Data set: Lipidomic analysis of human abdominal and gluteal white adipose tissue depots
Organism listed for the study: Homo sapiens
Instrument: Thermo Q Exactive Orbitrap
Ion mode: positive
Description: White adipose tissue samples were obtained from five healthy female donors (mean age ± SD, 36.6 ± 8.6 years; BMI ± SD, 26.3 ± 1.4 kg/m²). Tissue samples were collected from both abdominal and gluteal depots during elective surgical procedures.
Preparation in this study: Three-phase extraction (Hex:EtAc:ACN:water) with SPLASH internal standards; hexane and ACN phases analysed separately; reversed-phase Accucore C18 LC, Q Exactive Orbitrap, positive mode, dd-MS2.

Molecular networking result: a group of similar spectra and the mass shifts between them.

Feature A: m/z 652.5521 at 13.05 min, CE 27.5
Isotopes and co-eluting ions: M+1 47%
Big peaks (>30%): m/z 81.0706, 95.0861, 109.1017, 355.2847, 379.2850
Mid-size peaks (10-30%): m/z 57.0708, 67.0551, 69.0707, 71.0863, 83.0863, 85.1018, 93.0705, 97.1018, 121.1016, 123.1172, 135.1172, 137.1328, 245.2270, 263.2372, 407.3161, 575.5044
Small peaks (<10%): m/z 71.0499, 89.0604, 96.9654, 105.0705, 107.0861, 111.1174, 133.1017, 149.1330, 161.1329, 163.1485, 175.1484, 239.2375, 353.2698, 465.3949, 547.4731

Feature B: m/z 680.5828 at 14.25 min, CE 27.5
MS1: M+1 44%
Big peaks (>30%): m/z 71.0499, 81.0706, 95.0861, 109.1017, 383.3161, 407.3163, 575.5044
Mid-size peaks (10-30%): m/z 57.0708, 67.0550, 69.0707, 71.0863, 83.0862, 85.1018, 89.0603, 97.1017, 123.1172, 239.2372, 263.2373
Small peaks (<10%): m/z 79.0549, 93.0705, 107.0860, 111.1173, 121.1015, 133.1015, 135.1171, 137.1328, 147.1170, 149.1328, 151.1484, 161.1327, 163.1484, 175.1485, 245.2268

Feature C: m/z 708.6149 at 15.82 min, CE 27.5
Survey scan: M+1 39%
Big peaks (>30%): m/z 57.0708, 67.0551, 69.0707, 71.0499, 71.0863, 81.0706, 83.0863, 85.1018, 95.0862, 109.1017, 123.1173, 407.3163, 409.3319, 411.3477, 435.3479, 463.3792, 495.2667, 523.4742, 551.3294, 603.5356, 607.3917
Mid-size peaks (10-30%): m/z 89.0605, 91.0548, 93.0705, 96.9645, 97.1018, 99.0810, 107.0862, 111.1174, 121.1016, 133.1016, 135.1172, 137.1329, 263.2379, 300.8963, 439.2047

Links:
B vs A: delta m/z 28.0307, +C2H4
C vs B: delta m/z 28.0321, +C2H4

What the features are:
B: Best ion formula, uncertain: C41H78NO6+.
A: Level 3: TG 36:2 | C39H70O6 | [M+NH4]+.
C: Level 3: TG 40:2 | C43H78O6 | [M+NH4]+. Sum composition; the individual chains are not resolved.
